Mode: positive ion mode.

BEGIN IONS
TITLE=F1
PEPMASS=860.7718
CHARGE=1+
561.488 35 C36H65O4+
563.503 41 C36H67O4+
573.487 2 C37H65O4+
575.504 32 C37H67O4+
577.518 4 C37H69O4+
587.503 30 C38H67O4+
589.519 11 C38H69O4+
601.519 25 C39H69O4+
843.743 7 C54H99O6+ (loss of NH3)
860.768 100 precursor
END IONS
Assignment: Lipid: TG 51:3 (C54H98O6, [M+NH4]+). tR 621 s.

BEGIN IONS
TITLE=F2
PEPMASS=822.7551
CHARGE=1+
239.237 2
369.352 1
523.473 48 C33H63O4+
547.732 1
549.488 100 C35H65O4+
551.505 40 C35H67O4+
577.520 59 C37H69O4+
805.728 2
820.119 2
822.754 76 precursor
END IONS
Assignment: Level 3: TG 48:1 | C51H96O6 | [M+NH4]+. tR 624 s.

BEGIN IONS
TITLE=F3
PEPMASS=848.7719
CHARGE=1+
549.484 96 C35H65O4+
551.501 49 C35H67O4+
575.500 100 C37H67O4+
576.508 7
577.069 9
577.514 70
603.532 45 C39H71O4+
831.743 18 C53H99O6+ (loss of NH3)
846.051 7
848.765 47 precursor
END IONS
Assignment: triacylglycerol; TG 50:2; C53H98O6; [M+NH4]+. tR 624 s.

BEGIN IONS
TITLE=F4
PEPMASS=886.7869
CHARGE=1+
575.501 5 C37H67O4+
587.503 12 C38H67O4+
589.519 23 C38H69O4+
599.503 9 C39H67O4+
601.518 10 C39H69O4+
613.517 4 C40H69O4+
861.772 4
868.846 6
869.759 7 C56H101O6+ (loss of NH3)
886.787 100 precursor
END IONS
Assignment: Level 3: TG 53:4 | C56H100O6 | [M+NH4]+. Only the total of carbons and double bonds is known. tR 624 s.

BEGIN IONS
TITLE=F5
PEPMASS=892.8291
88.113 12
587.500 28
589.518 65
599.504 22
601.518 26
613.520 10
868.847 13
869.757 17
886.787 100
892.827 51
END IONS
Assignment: No confident match or formula. tR 624 s.

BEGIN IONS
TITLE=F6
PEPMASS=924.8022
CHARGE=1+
287.238 7 C20H31O+
339.290 10 C21H39O3+
577.520 34 C37H69O4+
601.519 7 C39H69O4+
603.534 86 C39H71O4+
625.519 45 C41H69O4+
627.535 9 C41H71O4+
651.535 15 C43H71O4+
907.776 31 C59H103O6+ (loss of NH3)
924.798 100 precursor
END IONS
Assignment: Lipid: TG 56:6 (C59H102O6, [M+NH4]+). tR 627 s.

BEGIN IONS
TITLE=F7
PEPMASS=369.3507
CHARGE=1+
133.101 3 C10H13+
135.117 6 C10H15+
147.117 11 C11H15+
149.132 4 C11H17+
161.133 11 C12H17+
175.148 5 C13H19+
215.180 4 C16H23+
243.212 3 C18H27+
257.227 3 C19H29+
369.354 100 precursor
END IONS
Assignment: The ion is C27H45+. Class: Steroids and steroid derivatives. tR 631 s.

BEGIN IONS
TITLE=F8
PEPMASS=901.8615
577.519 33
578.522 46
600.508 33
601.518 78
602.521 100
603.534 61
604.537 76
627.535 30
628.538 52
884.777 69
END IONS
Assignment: Not annotated. tR 632 s.

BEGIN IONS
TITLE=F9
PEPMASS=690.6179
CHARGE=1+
135.117 6 C10H15+
147.117 8 C11H15+
161.133 10 C12H17+
175.149 6 C13H19+
243.211 9 C18H27+
369.352 100 C27H45+
370.157 6
370.757 8
370.901 6
690.616 20 precursor
END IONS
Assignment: CE 20:4, C47H76O2, [M+NH4]+; cholesteryl ester by its class-specific fragments. tR 634 s.

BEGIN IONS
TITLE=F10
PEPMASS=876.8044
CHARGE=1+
265.252 8 C18H33O+
577.514 100
578.528 14
579.084 10
579.272 10
579.454 8
603.530 91
605.138 7
859.772 16 C55H103O6+ (loss of NH3)
876.794 51 precursor
END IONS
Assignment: [M+NH4]+ of TG 52:2, C55H102O6 (rule-based lipid annotation). Sum composition; the individual chains are not resolved. tR 636 s.

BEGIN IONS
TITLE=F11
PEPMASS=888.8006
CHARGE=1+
575.502 6 C37H67O4+
577.516 37 C37H69O4+
589.518 30 C38H69O4+
591.534 17 C38H71O4+
601.517 15 C39H69O4+
603.532 34 C39H71O4+
615.532 10 C40H71O4+
870.863 2
871.773 3 C56H103O6+ (loss of NH3)
888.800 100 precursor
END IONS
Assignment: [M+NH4]+ of TG 53:3, C56H102O6 (rule-based lipid annotation). tR 637 s.

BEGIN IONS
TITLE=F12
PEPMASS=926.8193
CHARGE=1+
315.269 3 C22H35O+
339.290 3 C21H39O3+
577.520 23 C37H69O4+
603.535 15 C39H71O4+
605.551 12 C39H73O4+
625.520 4 C41H69O4+
627.535 24 C41H71O4+
653.551 20 C43H73O4+
909.791 19 C59H105O6+ (loss of NH3)
926.814 100 precursor
END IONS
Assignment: triacylglycerol; TG 56:5; C59H104O6; [M+NH4]+. tR 637 s.

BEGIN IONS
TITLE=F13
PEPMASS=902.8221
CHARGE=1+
575.501 34 C37H67O4+
577.516 45 C37H69O4+
601.516 52 C39H69O4+
603.531 100 C39H71O4+
605.137 8
605.545 51
629.547 56 C41H73O4+
631.565 10 C41H75O4+
885.788 30 C57H105O6+ (loss of NH3)
902.811 66 precursor
END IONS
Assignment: triacylglycerol; TG 54:3; C57H104O6; [M+NH4]+. tR 643 s.

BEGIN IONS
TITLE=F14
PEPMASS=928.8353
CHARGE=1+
577.521 21 C37H69O4+
599.505 5 C39H67O4+
603.536 8 C39H71O4+
605.552 14 C39H73O4+
627.536 9 C41H71O4+
629.552 25 C41H73O4+
631.567 11 C41H75O4+
655.568 21 C43H75O4+
911.809 15 C59H107O6+ (loss of NH3)
928.831 100 precursor
END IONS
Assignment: Lipid: TG 56:4 (C59H106O6, [M+NH4]+). tR 648 s.

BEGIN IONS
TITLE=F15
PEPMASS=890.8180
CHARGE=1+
575.502 4 C37H67O4+
577.519 11 C37H69O4+
589.518 4 C38H69O4+
591.535 30 C38H71O4+
593.550 5 C38H73O4+
603.535 13 C39H71O4+
605.550 2 C39H73O4+
617.549 16 C40H73O4+
873.791 1 C56H105O6+ (loss of NH3)
890.819 100 precursor
END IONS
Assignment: Level 3: TG 53:2 | C56H104O6 | [M+NH4]+. tR 649 s.

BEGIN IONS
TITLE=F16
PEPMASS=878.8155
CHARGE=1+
549.489 3
551.503 3
577.519 88 C37H69O4+
578.523 2
579.534 70 C37H71O4+
605.550 92 C39H73O4+
607.565 2
861.793 2
876.003 2
878.815 100 precursor
END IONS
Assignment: [M+NH4]+ of TG 52:1, C55H104O6 (rule-based lipid annotation). tR 654 s.

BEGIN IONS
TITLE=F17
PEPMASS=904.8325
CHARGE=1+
575.503 34 C37H67O4+
577.517 78 C37H69O4+
603.533 66 C39H71O4+
605.548 100 C39H73O4+
607.564 34 C39H75O4+
631.564 90 C41H75O4+
633.584 10 C41H77O4+
887.807 12 C57H107O6+ (loss of NH3)
901.932 6
904.829 74 precursor
END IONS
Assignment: triacylglycerol; TG 54:2; C57H106O6; [M+NH4]+. tR 654 s.

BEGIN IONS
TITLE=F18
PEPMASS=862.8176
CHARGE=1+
369.352 20 C27H45+
561.523 6 C37H69O3+
563.540 6 C37H71O3+
565.555 100 C37H73O3+
575.504 20
589.555 75 C39H73O3+
617.584 4
642.622 4
845.796 9 C55H105O5+ (loss of NH3)
862.822 84 precursor
END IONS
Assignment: Ion formula probably C55H108NO5+. tR 666 s.

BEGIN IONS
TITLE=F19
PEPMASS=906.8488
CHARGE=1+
265.253 1
577.518 58 C37H69O4+
579.532 2
605.551 16 C39H73O4+
607.565 50 C39H75O4+
633.581 65 C41H77O4+
808.582 1
889.820 1
903.934 1
906.845 100 precursor
END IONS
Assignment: Lipid: TG 54:1 (C57H108O6, [M+NH4]+). tR 667 s.

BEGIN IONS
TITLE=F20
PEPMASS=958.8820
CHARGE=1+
575.503 3 C37H67O4+
601.520 17 C39H69O4+
603.535 14 C39H71O4+
629.551 4 C41H73O4+
631.566 13 C41H75O4+
659.597 41 C43H79O4+
661.613 21 C43H81O4+
685.612 4 C45H81O4+
941.854 5 C61H113O6+ (loss of NH3)
958.877 100 precursor
END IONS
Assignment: Lipid: TG 58:3 (C61H112O6, [M+NH4]+). tR 669 s.

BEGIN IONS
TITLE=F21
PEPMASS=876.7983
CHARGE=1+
575.503 1
576.509 1
577.520 53 C37H69O4+
578.521 1
579.529 1
602.521 1
603.535 32 C39H71O4+
859.776 2
869.792 19
876.803 100 precursor
END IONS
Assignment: Level 3: TG 52:2 | C55H102O6 | [M+NH4]+. tR 678 s.

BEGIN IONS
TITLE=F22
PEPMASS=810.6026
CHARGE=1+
184.073 29 C5H15NO4P+
756.145 1
758.417 1
758.570 57 C42H81NO8P+ (loss of C4H4)
807.996 1
810.600 100 precursor
END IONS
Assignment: Level 3: PC 38:4 | C46H84NO8P | [M+H]+. tR 682 s.

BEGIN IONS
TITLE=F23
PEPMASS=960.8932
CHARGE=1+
575.503 16 C37H67O4+
603.535 7 C39H71O4+
631.567 2 C41H75O4+
659.596 3 C43H79O4+
661.613 9 C43H81O4+
663.629 16 C43H83O4+
687.628 16 C45H83O4+
689.644 1 C45H85O4+
943.872 1 C61H115O6+ (loss of NH3)
960.897 100 precursor
END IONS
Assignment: Level 3: TG 58:2 | C61H114O6 | [M+NH4]+. tR 686 s.

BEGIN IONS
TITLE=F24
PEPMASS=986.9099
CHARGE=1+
601.520 22 C39H69O4+
629.550 1
687.629 21 C45H83O4+
689.645 20 C45H85O4+
969.885 3 C63H117O6+ (loss of NH3)
983.744 1
986.913 100 precursor
END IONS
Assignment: Lipid: TG 60:3 (C63H116O6, [M+NH4]+). tR 689 s.

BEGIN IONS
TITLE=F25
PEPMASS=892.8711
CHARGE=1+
413.266 20
577.519 23
591.569 10 C39H75O3+
593.586 92 C39H77O3+
619.602 100 C41H79O3+
621.618 8 C41H81O3+
845.667 7
857.705 4
875.843 16 C57H111O5+ (loss of NH3)
892.868 88 precursor
END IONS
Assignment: Ion formula probably C57H114NO5+. tR 697 s.

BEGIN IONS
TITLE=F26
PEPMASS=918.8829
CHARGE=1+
575.503 11
603.535 11
613.892 6
617.585 24 C41H77O3+
619.601 23 C41H79O3+
621.616 97 C41H81O3+
645.616 46 C43H81O3+
806.566 46
901.857 11 C59H113O5+ (loss of NH3)
918.883 100 precursor
END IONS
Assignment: Ion formula probably C59H116NO5+. tR 699 s.

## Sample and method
Organism or sample type: Mus musculus
This injection: treatment: maternal Western diet plus BPA; time: 10 months; material: plasma
Dataset: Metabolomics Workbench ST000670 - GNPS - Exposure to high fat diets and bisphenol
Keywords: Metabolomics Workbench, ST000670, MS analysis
